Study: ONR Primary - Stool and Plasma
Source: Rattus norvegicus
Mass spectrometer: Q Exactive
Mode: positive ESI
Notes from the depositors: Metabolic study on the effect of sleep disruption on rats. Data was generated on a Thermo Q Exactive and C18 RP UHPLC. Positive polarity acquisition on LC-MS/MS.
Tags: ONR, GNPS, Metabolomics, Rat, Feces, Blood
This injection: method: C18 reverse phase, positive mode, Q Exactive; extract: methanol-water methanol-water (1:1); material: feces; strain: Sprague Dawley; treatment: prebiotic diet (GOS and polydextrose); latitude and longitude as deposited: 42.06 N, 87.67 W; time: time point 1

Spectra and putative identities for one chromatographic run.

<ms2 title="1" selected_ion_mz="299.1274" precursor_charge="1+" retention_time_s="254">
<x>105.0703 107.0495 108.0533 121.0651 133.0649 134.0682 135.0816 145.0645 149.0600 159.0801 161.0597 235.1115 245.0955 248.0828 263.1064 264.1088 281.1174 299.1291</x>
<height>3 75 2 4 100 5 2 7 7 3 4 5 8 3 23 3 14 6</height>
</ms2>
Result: Putatively Enterolactone (C18H18O4, [M+H]+): O=C1OCC(Cc2cccc(O)c2)C1Cc1cccc(O)c1. (Lignans, neolignans and related compounds / Furanoid lignans).
Annotated peaks: m/z 105.0703 C8H9+; m/z 107.0495 C7H7O+ (piece *Cc1cccc(O)c1); m/z 121.0651 C8H9O+; m/z 133.0649 C9H9O+; m/z 145.0645 C10H9O+; m/z 149.0600 C9H9O2+; m/z 159.0801 C11H11O+; m/z 161.0597 C10H9O2+; m/z 235.1115 C17H15O+; m/z 245.0955 C18H13O+; m/z 263.1064 C18H15O2+; m/z 281.1174 C18H17O3+; m/z 299.1291 C18H19O4+ precursor

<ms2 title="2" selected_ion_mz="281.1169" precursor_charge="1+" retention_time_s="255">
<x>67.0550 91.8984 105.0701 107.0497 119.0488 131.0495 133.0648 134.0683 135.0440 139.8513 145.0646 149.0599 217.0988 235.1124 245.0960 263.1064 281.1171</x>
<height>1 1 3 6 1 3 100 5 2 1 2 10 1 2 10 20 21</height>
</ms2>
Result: Ion formula C18H17O3+; adduct and structure open. Class: Furanoid lignans.
Annotated peaks: m/z 107.0497 C7H7O+; m/z 133.0648 C9H9O+; m/z 149.0599 C9H9O2+; m/z 245.0960 C18H13O+; m/z 263.1064 C18H15O2+; m/z 281.1171 C18H17O3+ precursor
Candidates for C18H18O4 [M+H-H2O]+, with the chance of each: 0.30 Enterolactone, O=C1OCC(Cc2cccc(O)c2)C1Cc1cccc(O)c1; 0.70 other

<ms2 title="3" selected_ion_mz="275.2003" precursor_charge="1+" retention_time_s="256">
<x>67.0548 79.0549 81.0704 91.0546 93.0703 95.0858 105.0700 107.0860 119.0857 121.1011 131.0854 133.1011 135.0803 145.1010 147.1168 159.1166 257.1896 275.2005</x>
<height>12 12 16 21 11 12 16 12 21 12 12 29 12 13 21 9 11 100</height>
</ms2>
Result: Ion formula C18H27O2+; adduct and structure open.
Annotated peaks: m/z 67.0548 C5H7+; m/z 79.0549 C6H7+; m/z 81.0704 C6H9+; m/z 91.0546 C7H7+; m/z 93.0703 C7H9+; m/z 95.0858 C7H11+; m/z 105.0700 C8H9+; m/z 107.0860 C8H11+; m/z 119.0857 C9H11+; m/z 121.1011 C9H13+; m/z 131.0854 C10H11+; m/z 133.1011 C10H13+; m/z 135.0803 C9H11O+; m/z 145.1010 C11H13+; m/z 147.1168 C11H15+; m/z 159.1166 C12H15+; m/z 257.1896 C18H25O+; m/z 275.2005 C18H27O2+ precursor

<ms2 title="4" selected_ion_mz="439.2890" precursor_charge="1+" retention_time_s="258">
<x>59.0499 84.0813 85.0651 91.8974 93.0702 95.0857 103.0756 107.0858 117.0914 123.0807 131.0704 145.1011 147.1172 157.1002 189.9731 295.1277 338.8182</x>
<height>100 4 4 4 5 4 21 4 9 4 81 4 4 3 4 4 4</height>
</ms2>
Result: C21H43O9+; most likely C21H42O9 as [M+H]+. No structure assigned. Class: Organooxygen compounds.
Annotated peaks: m/z 59.0499 C3H7O+; m/z 85.0651 C5H9O+; m/z 93.0702 C7H9+; m/z 103.0756 C5H11O2+; m/z 117.0914 C6H13O2+; m/z 131.0704 C6H11O3+
Candidates for C21H42O9 [M+H]+, with the chance of each: 0.17 CC(O)COC(C)COC(C)COC(C)COC(C)COC(C)COC(C)C(=O)O (in silico); 0.08 CC(O)COC(C)COC(C)COC(C)COC(C)COC(C)COCCC(=O)O; 0.75 other

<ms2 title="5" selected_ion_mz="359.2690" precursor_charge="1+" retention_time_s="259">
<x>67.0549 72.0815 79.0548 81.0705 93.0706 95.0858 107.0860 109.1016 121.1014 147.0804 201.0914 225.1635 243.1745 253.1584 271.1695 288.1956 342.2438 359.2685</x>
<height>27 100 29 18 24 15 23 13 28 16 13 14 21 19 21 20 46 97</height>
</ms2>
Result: Best ion formula, uncertain: C22H35N2O2+.
Annotated peaks: m/z 67.0549 C5H7+; m/z 72.0815 C4H10N+; m/z 79.0548 C6H7+; m/z 81.0705 C6H9+; m/z 93.0706 C7H9+; m/z 95.0858 C7H11+; m/z 107.0860 C8H11+; m/z 109.1016 C8H13+; m/z 121.1014 C9H13+; m/z 147.0804 C10H11O+; m/z 201.0914 C13H13O2+; m/z 225.1635 C17H21+; m/z 243.1745 C17H23O+; m/z 271.1695 C18H23O2+; m/z 288.1956 C18H26NO2+; m/z 342.2438 C22H32NO2+; m/z 359.2685 C22H35N2O2+ precursor

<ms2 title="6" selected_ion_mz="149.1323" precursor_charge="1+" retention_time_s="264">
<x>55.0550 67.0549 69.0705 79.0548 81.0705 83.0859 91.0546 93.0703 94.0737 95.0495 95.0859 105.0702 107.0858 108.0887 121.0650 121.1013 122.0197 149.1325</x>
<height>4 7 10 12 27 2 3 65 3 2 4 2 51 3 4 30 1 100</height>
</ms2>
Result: Ion formula C11H17+; adduct and structure open.
Annotated peaks: m/z 55.0550 C4H7+; m/z 67.0549 C5H7+; m/z 69.0705 C5H9+; m/z 79.0548 C6H7+; m/z 81.0705 C6H9+; m/z 91.0546 C7H7+; m/z 93.0703 C7H9+; m/z 95.0859 C7H11+; m/z 107.0858 C8H11+; m/z 121.1013 C9H13+; m/z 149.1325 C11H17+ precursor

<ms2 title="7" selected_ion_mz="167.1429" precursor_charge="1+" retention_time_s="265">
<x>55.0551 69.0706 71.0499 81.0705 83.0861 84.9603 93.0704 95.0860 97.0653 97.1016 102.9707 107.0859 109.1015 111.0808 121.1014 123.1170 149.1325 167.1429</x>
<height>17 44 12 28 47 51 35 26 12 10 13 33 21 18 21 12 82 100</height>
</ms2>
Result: Ion formula C11H19O+; adduct and structure open.
Annotated peaks: m/z 55.0551 C4H7+; m/z 69.0706 C5H9+; m/z 71.0499 C4H7O+; m/z 81.0705 C6H9+; m/z 83.0861 C6H11+; m/z 93.0704 C7H9+; m/z 95.0860 C7H11+; m/z 97.0653 C6H9O+; m/z 97.1016 C7H13+; m/z 107.0859 C8H11+; m/z 109.1015 C8H13+; m/z 111.0808 C7H11O+; m/z 121.1014 C9H13+; m/z 123.1170 C9H15+; m/z 149.1325 C11H17+; m/z 167.1429 C11H19O+ precursor

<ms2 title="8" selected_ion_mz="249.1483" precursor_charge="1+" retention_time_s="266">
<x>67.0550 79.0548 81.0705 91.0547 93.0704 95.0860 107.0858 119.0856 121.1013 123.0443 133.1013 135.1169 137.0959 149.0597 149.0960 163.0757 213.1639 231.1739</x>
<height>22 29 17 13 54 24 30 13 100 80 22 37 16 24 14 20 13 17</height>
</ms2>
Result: Ion formula C15H21O3+; adduct and structure open.
Annotated peaks: m/z 67.0550 C5H7+; m/z 79.0548 C6H7+; m/z 81.0705 C6H9+; m/z 91.0547 C7H7+; m/z 93.0704 C7H9+; m/z 95.0860 C7H11+; m/z 107.0858 C8H11+; m/z 119.0856 C9H11+; m/z 121.1013 C9H13+; m/z 123.0443 C7H7O2+; m/z 133.1013 C10H13+; m/z 135.1169 C10H15+; m/z 137.0959 C9H13O+; m/z 149.0597 C9H9O2+; m/z 149.0960 C10H13O+; m/z 163.0757 C10H11O2+

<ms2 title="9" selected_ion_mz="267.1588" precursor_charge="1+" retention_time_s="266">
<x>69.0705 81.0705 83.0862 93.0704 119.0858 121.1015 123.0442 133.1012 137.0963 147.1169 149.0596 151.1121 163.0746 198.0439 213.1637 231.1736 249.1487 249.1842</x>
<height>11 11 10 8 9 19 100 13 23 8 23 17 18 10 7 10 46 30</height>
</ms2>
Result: C15H23O4+; most likely C15H22O4 as [M+H]+. No structure assigned.
Annotated peaks: m/z 69.0705 C5H9+; m/z 81.0705 C6H9+; m/z 83.0862 C6H11+; m/z 93.0704 C7H9+; m/z 119.0858 C9H11+; m/z 121.1015 C9H13+; m/z 123.0442 C7H7O2+; m/z 133.1012 C10H13+; m/z 137.0963 C9H13O+; m/z 147.1169 C11H15+; m/z 149.0596 C9H9O2+; m/z 151.1121 C10H15O+; m/z 249.1487 C15H21O3+
Candidates for C15H22O4 [M+H]+, with the chance of each: 0.22 O=C(O)CCCCCCCCc1ccc(O)c(O)c1; 0.03 O=C(O)CCCCCCCCc1cc(O)cc(O)c1 (in silico); 0.75 other

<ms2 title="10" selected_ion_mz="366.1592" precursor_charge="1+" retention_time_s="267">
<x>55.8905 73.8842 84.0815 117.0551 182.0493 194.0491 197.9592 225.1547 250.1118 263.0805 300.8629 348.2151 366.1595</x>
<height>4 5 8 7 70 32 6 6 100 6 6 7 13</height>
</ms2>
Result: C16H24N5O3S+; most likely C16H23N5O3S as [M+H]+. No structure assigned. Class: Purine nucleosides.
Annotated peaks: m/z 84.0815 C5H10N+; m/z 117.0551 C5H9O3+; m/z 182.0493 C6H8N5S+; m/z 194.0491 C7H8N5S+; m/z 250.1118 C11H16N5S+; m/z 366.1595 C16H24N5O3S+ precursor
Candidates for C16H23N5O3S [M+H]+, with the chance of each: 0.19 CSc1nc(NCC=C(C)C)c2ncn(C3CC(O)C(CO)O3)c2n1 (in silico); 0.81 other

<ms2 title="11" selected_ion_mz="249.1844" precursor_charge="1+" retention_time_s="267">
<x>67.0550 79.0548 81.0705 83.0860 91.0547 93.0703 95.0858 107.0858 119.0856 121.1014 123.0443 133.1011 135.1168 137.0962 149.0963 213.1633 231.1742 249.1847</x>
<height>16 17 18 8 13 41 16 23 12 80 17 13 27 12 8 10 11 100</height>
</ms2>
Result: Ion formula C16H25O2+; adduct and structure open.
Annotated peaks: m/z 67.0550 C5H7+; m/z 79.0548 C6H7+; m/z 81.0705 C6H9+; m/z 83.0860 C6H11+; m/z 91.0547 C7H7+; m/z 93.0703 C7H9+; m/z 95.0858 C7H11+; m/z 107.0858 C8H11+; m/z 119.0856 C9H11+; m/z 121.1014 C9H13+; m/z 123.0443 C7H7O2+; m/z 133.1011 C10H13+; m/z 135.1168 C10H15+; m/z 137.0962 C9H13O+; m/z 149.0963 C10H13O+; m/z 213.1633 C16H21+; m/z 231.1742 C16H23O+; m/z 249.1847 C16H25O2+ precursor

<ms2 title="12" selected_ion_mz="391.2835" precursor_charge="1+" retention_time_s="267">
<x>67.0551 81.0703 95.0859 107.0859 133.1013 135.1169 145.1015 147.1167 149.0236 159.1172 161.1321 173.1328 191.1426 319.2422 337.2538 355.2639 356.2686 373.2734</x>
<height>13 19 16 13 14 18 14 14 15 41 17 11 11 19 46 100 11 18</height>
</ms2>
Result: Ion formula C24H39O4+; adduct and structure open. Class: Steroids and steroid derivatives.
Annotated peaks: m/z 67.0551 C5H7+; m/z 81.0703 C6H9+; m/z 95.0859 C7H11+; m/z 107.0859 C8H11+; m/z 133.1013 C10H13+; m/z 135.1169 C10H15+; m/z 145.1015 C11H13+; m/z 147.1167 C11H15+; m/z 149.0236 C8H5O3+; m/z 159.1172 C12H15+; m/z 161.1321 C12H17+; m/z 173.1328 C13H17+; m/z 191.1426 C13H19O+; m/z 319.2422 C24H31+; m/z 337.2538 C24H33O+; m/z 355.2639 C24H35O2+; m/z 373.2734 C24H37O3+

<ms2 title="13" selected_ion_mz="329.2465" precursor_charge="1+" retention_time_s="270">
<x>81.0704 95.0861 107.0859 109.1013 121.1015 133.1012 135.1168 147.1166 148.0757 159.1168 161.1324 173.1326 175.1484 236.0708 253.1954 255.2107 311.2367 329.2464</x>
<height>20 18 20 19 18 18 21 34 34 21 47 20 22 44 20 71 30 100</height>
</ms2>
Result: Ion formula C22H33O2+; adduct and structure open.
Annotated peaks: m/z 81.0704 C6H9+; m/z 95.0861 C7H11+; m/z 107.0859 C8H11+; m/z 109.1013 C8H13+; m/z 121.1015 C9H13+; m/z 133.1012 C10H13+; m/z 135.1168 C10H15+; m/z 147.1166 C11H15+; m/z 159.1168 C12H15+; m/z 161.1324 C12H17+; m/z 173.1326 C13H17+; m/z 175.1484 C13H19+; m/z 253.1954 C19H25+; m/z 255.2107 C19H27+; m/z 311.2367 C22H31O+; m/z 329.2464 C22H33O2+ precursor

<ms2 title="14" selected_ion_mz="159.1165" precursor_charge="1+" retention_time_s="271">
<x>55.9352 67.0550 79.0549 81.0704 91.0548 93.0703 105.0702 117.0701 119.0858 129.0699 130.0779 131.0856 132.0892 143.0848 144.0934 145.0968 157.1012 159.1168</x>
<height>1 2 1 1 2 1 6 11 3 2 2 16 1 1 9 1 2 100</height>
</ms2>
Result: Ion formula C12H15+; adduct and structure open.
Annotated peaks: m/z 67.0550 C5H7+; m/z 79.0549 C6H7+; m/z 81.0704 C6H9+; m/z 91.0548 C7H7+; m/z 93.0703 C7H9+; m/z 105.0702 C8H9+; m/z 117.0701 C9H9+; m/z 119.0858 C9H11+; m/z 129.0699 C10H9+; m/z 130.0779 C10H10+•; m/z 131.0856 C10H11+; m/z 144.0934 C11H12+•; m/z 159.1168 C12H15+ precursor

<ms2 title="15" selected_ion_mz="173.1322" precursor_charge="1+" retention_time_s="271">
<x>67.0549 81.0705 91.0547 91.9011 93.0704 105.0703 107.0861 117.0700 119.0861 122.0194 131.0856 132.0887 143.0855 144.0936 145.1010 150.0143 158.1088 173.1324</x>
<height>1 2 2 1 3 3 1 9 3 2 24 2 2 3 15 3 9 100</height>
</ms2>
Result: Ion formula C13H17+; adduct and structure open.
Annotated peaks: m/z 67.0549 C5H7+; m/z 81.0705 C6H9+; m/z 91.0547 C7H7+; m/z 93.0704 C7H9+; m/z 105.0703 C8H9+; m/z 107.0861 C8H11+; m/z 117.0700 C9H9+; m/z 119.0861 C9H11+; m/z 131.0856 C10H11+; m/z 143.0855 C11H11+; m/z 144.0936 C11H12+•; m/z 145.1010 C11H13+; m/z 158.1088 C12H14+•; m/z 173.1324 C13H17+ precursor

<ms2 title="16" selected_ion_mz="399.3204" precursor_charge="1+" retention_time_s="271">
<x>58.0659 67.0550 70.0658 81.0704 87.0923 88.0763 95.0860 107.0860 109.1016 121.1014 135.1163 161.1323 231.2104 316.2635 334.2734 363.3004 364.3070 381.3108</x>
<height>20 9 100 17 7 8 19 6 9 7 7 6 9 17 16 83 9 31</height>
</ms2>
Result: C22H43N2O4+; most likely C22H42N2O4 as [M+H]+. No structure assigned.
Annotated peaks: m/z 58.0659 C3H8N+; m/z 67.0550 C5H7+; m/z 70.0658 C4H8N+; m/z 81.0704 C6H9+; m/z 87.0923 C4H11N2+; m/z 88.0763 C4H10NO+; m/z 95.0860 C7H11+; m/z 107.0860 C8H11+; m/z 109.1016 C8H13+; m/z 121.1014 C9H13+; m/z 135.1163 C10H15+; m/z 161.1323 C12H17+; m/z 316.2635 C21H34NO+; m/z 334.2734 C21H36NO2+; m/z 363.3004 C22H39N2O2+; m/z 381.3108 C22H41N2O3+

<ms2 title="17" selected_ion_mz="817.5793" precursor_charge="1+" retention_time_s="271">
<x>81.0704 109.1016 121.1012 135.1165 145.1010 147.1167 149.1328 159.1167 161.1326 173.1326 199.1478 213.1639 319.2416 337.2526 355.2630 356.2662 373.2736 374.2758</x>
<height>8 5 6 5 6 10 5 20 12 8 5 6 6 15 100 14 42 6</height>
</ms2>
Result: Ion formula C48H81O10+; adduct and structure open.
Annotated peaks: m/z 81.0704 C6H9+; m/z 109.1016 C8H13+; m/z 121.1012 C9H13+; m/z 135.1165 C10H15+; m/z 145.1010 C11H13+; m/z 147.1167 C11H15+; m/z 149.1328 C11H17+; m/z 159.1167 C12H15+; m/z 161.1326 C12H17+; m/z 173.1326 C13H17+; m/z 199.1478 C15H19+; m/z 213.1639 C16H21+; m/z 319.2416 C24H31+; m/z 337.2526 C24H33O+; m/z 355.2630 C24H35O2+; m/z 373.2736 C24H37O3+
Candidates for C24H40O5 [2M+H]+, with the chance of each: 0.28 Muricholic acid, CC(CCC(=O)O)C1CCC2C3C(O)C(O)C4CC(O)CCC4(C)C3CCC12C; 0.04 3a,4b,7a-trihydroxy-5b-cholanoic acid, CC(CCC(=O)O)C1CCC2C3C(O)CC4C(O)C(O)CCC4(C)C3CCC12C; 0.03 3beta,5alpha,6beta-Trihydroxycholan-24-oic Acid, CC(CCC(=O)O)C1CCC2C3CC(O)C4(O)CC(O)CCC4(C)C3CCC12C; 0.65 other

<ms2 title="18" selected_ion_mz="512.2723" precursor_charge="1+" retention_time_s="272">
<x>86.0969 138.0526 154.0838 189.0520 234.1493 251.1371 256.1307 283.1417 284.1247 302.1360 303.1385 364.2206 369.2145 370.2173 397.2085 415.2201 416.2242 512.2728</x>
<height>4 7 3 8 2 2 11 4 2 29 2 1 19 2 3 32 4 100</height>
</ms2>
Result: C26H39N3NaO6+; most likely C26H39N3O6 as [M+Na]+. No structure assigned. Class: Carboxylic acids and derivatives.
Annotated peaks: m/z 86.0969 C5H12N+; m/z 138.0526 C5H9NNaO2+; m/z 154.0838 C6H13NNaO2+; m/z 189.0520 C9H10NaO3+; m/z 234.1493 C14H20NO2+; m/z 251.1371 C11H20N2NaO3+; m/z 283.1417 C15H20N2NaO2+; m/z 284.1247 C12H18N3O5+; m/z 364.2206 C17H31N3NaO4+; m/z 369.2145 C20H30N2NaO3+; m/z 397.2085 C21H30N2NaO4+; m/z 415.2201 C21H32N2NaO5+; m/z 512.2728 C26H39N3NaO6+ precursor

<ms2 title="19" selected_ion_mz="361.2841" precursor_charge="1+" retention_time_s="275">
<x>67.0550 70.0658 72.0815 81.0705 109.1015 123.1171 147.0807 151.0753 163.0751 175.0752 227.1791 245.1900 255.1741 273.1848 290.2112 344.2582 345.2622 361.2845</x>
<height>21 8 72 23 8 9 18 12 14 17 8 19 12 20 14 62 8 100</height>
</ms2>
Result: Ion formula C22H37N2O2+; adduct and structure open.
Annotated peaks: m/z 67.0550 C5H7+; m/z 70.0658 C4H8N+; m/z 72.0815 C4H10N+; m/z 81.0705 C6H9+; m/z 109.1015 C8H13+; m/z 123.1171 C9H15+; m/z 147.0807 C10H11O+; m/z 151.0753 C9H11O2+; m/z 163.0751 C10H11O2+; m/z 175.0752 C11H11O2+; m/z 227.1791 C17H23+; m/z 245.1900 C17H25O+; m/z 273.1848 C18H25O2+; m/z 290.2112 C18H28NO2+; m/z 344.2582 C22H34NO2+; m/z 361.2845 C22H37N2O2+ precursor

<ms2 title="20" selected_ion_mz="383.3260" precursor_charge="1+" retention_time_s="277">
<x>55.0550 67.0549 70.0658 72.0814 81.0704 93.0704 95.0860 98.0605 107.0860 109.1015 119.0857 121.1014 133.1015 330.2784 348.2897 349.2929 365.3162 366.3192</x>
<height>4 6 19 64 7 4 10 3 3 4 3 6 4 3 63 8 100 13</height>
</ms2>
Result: C22H43N2O3+; most likely C22H42N2O3 as [M+H]+. No structure assigned.
Annotated peaks: m/z 55.0550 C4H7+; m/z 67.0549 C5H7+; m/z 70.0658 C4H8N+; m/z 72.0814 C4H10N+; m/z 81.0704 C6H9+; m/z 93.0704 C7H9+; m/z 95.0860 C7H11+; m/z 109.1015 C8H13+; m/z 121.1014 C9H13+; m/z 133.1015 C10H13+; m/z 348.2897 C22H38NO2+; m/z 365.3162 C22H41N2O2+
